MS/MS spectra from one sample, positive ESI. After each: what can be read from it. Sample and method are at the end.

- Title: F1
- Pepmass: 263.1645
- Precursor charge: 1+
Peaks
81.0702 , 43 = C6H9+ (C10H14O3 lost) / 93.0701 , 41 = C7H9+ (C9H14O3 lost) / 95.0857 , 38 = C7H11+ (C9H12O3 lost)
105.0702 , 55 = C8H9+ (C8H14O3 lost) / 107.0859 , 49 = C8H11+ (C8H12O3 lost) / 119.0858 , 85 = C9H11+ (C7H12O3 lost)
121.0651 , 32 = C8H9O+ (C8H14O2 lost) / 121.1014 , 50 = C9H13+ (C7H10O3 lost) / 131.0859 , 34 = C10H11+ (C6H12O3 lost)
133.1015 , 77 = C10H13+ (C6H10O3 lost) / 135.0808 , 57 = C9H11O+ (C7H12O2 lost) / 143.0858 , 49 = C11H11+ (C5H12O3 lost)
145.1015 , 39 = C11H13+ (C5H10O3 lost) / 147.0808 , 104 = C10H11O+ (C6H12O2 lost) / 147.1170 , 40 = C11H15+ (C5H8O3 lost)
149.0962 , 39 / 157.1016 , 67 = C12H13+ (C4H10O3 lost) / 159.1172 , 69 = C12H15+ (C4H8O3 lost)
161.0965 , 117 = C11H13O+ (C5H10O2 lost) / 161.1328 , 34 = C12H17+ (C4H6O3 lost) / 171.1173 , 44 = C13H15+ (C3H8O3 lost)
175.1123 , 51 = C12H15O+ (C4H8O2 lost) / 185.0965 , 40 = C13H13O+ (C3H10O2 lost) / 185.1330 , 61 = C14H17+ (C2H6O3 lost)
189.0914 , 95 = C12H13O2+ (C4H10O lost) / 189.1278 , 45 = C13H17O+ (C3H6O2 lost) / 199.1487 , 42 = C15H19+ (CH2O2 + H2O lost)
203.1072 , 80 = C13H15O2+ (C3H8O lost) / 203.1435 , 106 = C14H19O+ (C2H4O2 lost) / 207.1019 , 90
217.1230 , 52 = C14H17O2+ (C2H6O lost) / 217.1591 , 46 = C15H21O+ (CH2O2 lost) / 227.1435 , 42 = C16H19O+ (2 H2O lost)
245.1176 , 54 / 245.1541 , 192 = C16H21O2+ (H2O lost) / 263.1647 , 999 = precursor
END
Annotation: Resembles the [M+H]+ spectrum of parthenolide (C=C1C(=O)OC2C1CCC(C)=CCCC1(C)OC21, m/z 249.1485); the precursor differs by +CH2. Formula C16H22O3, [M+H]+. Suggests one more CH2 (methylated form or homolog). The formula is firmer than the structure. It comes off at 493 s.

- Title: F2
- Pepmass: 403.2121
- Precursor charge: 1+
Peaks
81.0703 , 198 = C6H9+ / 93.0701 , 247 = C7H9+ / 95.0494 , 163 = C6H7O+
95.0857 , 255 = C7H11+ / 105.0701 , 193 = C8H9+ / 107.0856 , 246 = C8H11+
109.0650 , 196 = C7H9O+ / 109.1015 , 189 = C8H13+ / 119.0857 , 239 = C9H11+
121.1017 , 235 = C9H13+ / 123.0805 , 202 = C8H11O+ / 131.0855 , 143 = C10H11+
133.1015 , 253 = C10H13+ / 135.0806 , 253 = C9H11O+ / 145.1015 , 205 = C11H13+
149.0966 , 153 = C10H13O+ / 151.0760 , 146 = C9H11O2+ / 157.1015 , 201 = C12H13+
159.0811 , 158 = C11H11O+ / 159.1174 , 171 = C12H15+ / 161.0961 , 218 = C11H13O+
169.1015 , 146 = C13H13+ / 171.1172 , 157 = C13H15+ / 173.0967 , 209 = C12H13O+
173.1331 , 159 = C13H17+ / 175.1124 , 166 = C12H15O+ / 187.1122 , 151 = C13H15O+
241.1225 , 154 = C16H17O2+ (C7H14O4 lost) / 269.1543 , 142 = C18H21O2+ (C5H10O4 lost) / 325.1812 , 150 = C21H25O3+ (C2H6O3 lost)
339.1963 , 255 = C22H27O3+ (CH2O2 + H2O lost) / 343.1915 , 176 = C21H27O4+ (C2H4O2 lost) / 357.2077 , 162 = C22H29O4+ (CH2O2 lost)
367.1904 , 181 = C23H27O4+ (2 H2O lost) / 385.2013 , 313 = C23H29O5+ (H2O lost) / 403.2113 , 999 = precursor
END
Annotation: Composition C23H31O6+; not identified further. Estimated probability 1.00. It comes off at 520 s.

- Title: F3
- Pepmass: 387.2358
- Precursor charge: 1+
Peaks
81.0702 , 45 = C6H9+ / 93.0701 , 42 = C7H9+ / 95.0494 , 33 = C6H7O+
95.0857 , 53 = C7H11+ / 97.0652 , 36 = C6H9O+ / 105.0701 , 35 = C8H9+
107.0856 , 53 = C8H11+ / 109.0651 , 51 = C7H9O+ / 109.1014 , 44 = C8H13+
119.0856 , 57 = C9H11+ / 121.1013 , 43 = C9H13+ / 123.0808 , 36 = C8H11O+
133.1017 , 37 = C10H13+ / 135.0807 , 125 = C9H11O+ / 143.0860 , 32 = C11H11+
145.1017 , 39 = C11H13+ / 147.0808 , 33 = C10H11O+ / 147.1172 , 36 = C11H15+
149.0970 , 38 = C10H13O+ / 157.1016 , 44 = C12H13+ / 159.1167 , 37 = C12H15+
171.1169 , 49 = C13H15+ / 173.0962 , 46 = C12H13O+ / 183.1173 , 34 = C14H15+
195.1175 , 37 = C15H15+ (C3H21NaO7 lost) / 211.1117 , 35 / 213.1280 , 37
234.1135 , 41 / 323.2018 , 54 / 327.1588 , 40
341.1751 , 36 / 341.2121 , 87 / 355.1546 , 33
369.1685 , 43 / 369.2073 , 59 / 387.2355 , 999 = precursor
END
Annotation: Likely formula C18H36O7 ([M+Na]+, ion C18H36NaO7+). This ion alone may not settle the call. Estimated probability 0.93. It comes off at 490 s.

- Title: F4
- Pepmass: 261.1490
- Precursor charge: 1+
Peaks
81.0703 , 76 = C6H9+ (C10H12O3 lost) / 95.0494 , 83 = C6H7O+ (C10H14O2 lost) / 95.0856 , 68 = C7H11+ (C9H10O3 lost)
105.0702 , 104 = C8H9+ (C8H12O3 lost) / 107.0858 , 90 = C8H11+ (C8H10O3 lost) / 109.0651 , 74 = C7H9O+ (C9H12O2 lost)
119.0858 , 114 = C9H11+ (C7H10O3 lost) / 131.0859 , 108 = C10H11+ (C6H10O3 lost) / 133.1017 , 117 = C10H13+ (C6H8O3 lost)
143.0858 , 67 = C11H11+ (C5H10O3 lost) / 145.0650 , 63 = C10H9O+ (C6H12O2 lost) / 145.1015 , 140 = C11H13+ (C5H8O3 lost)
149.0235 , 84 = C8H5O3+ (C8H16 lost) / 157.1017 , 93 = C12H13+ (C4H8O3 lost) / 159.0809 , 136 = C11H11O+ (C5H10O2 lost)
159.1171 , 173 = C12H15+ (C4H6O3 lost) / 161.0963 , 94 = C11H13O+ (C5H8O2 lost) / 169.1016 , 71 = C13H13+ (C3H8O3 lost)
173.0968 , 147 = C12H13O+ (C4H8O2 lost) / 173.1328 , 155 = C13H17+ (C3H4O3 lost) / 183.1171 , 111 = C14H15+ (C2H6O3 lost)
187.0763 , 91 = C12H11O2+ (C4H10O lost) / 187.1121 , 338 = C13H15O+ (C3H6O2 lost) / 187.1472 , 88
197.1331 , 87 = C15H17+ (CH2O2 + H2O lost) / 201.0916 , 186 = C13H13O2+ (C3H8O lost) / 201.1279 , 275 = C14H17O+ (C2H4O2 lost)
203.1062 , 74 = C13H15O2+ (C3H6O lost) / 215.1075 , 95 = C14H15O2+ (C2H6O lost) / 215.1436 , 177 = C15H19O+ (CH2O2 lost)
219.1380 , 64 = C14H19O2+ (C2H2O lost) / 229.0858 , 77 / 229.1236 , 73 = C15H17O2+ (CH4O lost)
243.1014 , 112 / 243.1383 , 232 = C16H19O2+ (H2O lost) / 261.1494 , 999 = precursor
END
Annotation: Composition C16H21O3+; not identified further. Estimated probability 1.00. It comes off at 518 s.

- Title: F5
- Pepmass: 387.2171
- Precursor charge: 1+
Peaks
81.0702 , 567 = C6H9+ / 93.0702 , 515 = C7H9+ / 95.0495 , 543 = C6H7O+
95.0857 , 693 = C7H11+ / 105.0700 , 745 = C8H9+ / 107.0857 , 619 = C8H11+
109.0651 , 569 = C7H9O+ / 119.0858 , 611 = C9H11+ / 121.0649 , 463 = C8H9O+
121.1016 , 633 = C9H13+ / 133.1016 , 735 = C10H13+ / 135.0808 , 564 = C9H11O+
145.1016 , 615 = C11H13+ / 147.0806 , 449 = C10H11O+ / 149.0965 , 582 = C10H13O+
157.1017 , 565 = C12H13+ / 159.1170 , 680 = C12H15+ / 161.0964 , 560 = C11H13O+
171.1168 , 571 = C13H15+ / 173.0962 , 490 = C12H13O+ / 173.1336 , 487 = C13H17+
175.1127 , 430 = C12H15O+ / 183.1167 , 617 = C14H15+ / 187.1124 , 512 = C13H15O+
241.1231 , 438 = C16H17O2+ (C7H14O3 lost) / 269.1530 , 431 / 283.1341 , 448 = C18H19O3+ (C5H12O2 lost)
283.1700 , 729 = C19H23O2+ (C4H8O3 lost) / 297.1857 , 548 = C20H25O2+ (C3H6O3 lost) / 311.1641 , 559 = C20H23O3+ (C3H8O2 lost)
325.1803 , 636 = C21H25O3+ (C2H6O2 lost) / 329.1754 , 594 = C20H25O4+ (C3H6O lost) / 343.1909 , 874 = C21H27O4+ (C2H4O lost)
353.1761 , 465 = C22H25O4+ (CH6O lost) / 371.1860 , 999 = C22H27O5+ (CH4 lost) / 371.2248 , 515
END
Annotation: Composition C23H31O5+; not identified further. Estimated probability 0.99. It comes off at 492 s.

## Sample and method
Source given for the study: environmental samples
Instrument: Q Exactive
Material: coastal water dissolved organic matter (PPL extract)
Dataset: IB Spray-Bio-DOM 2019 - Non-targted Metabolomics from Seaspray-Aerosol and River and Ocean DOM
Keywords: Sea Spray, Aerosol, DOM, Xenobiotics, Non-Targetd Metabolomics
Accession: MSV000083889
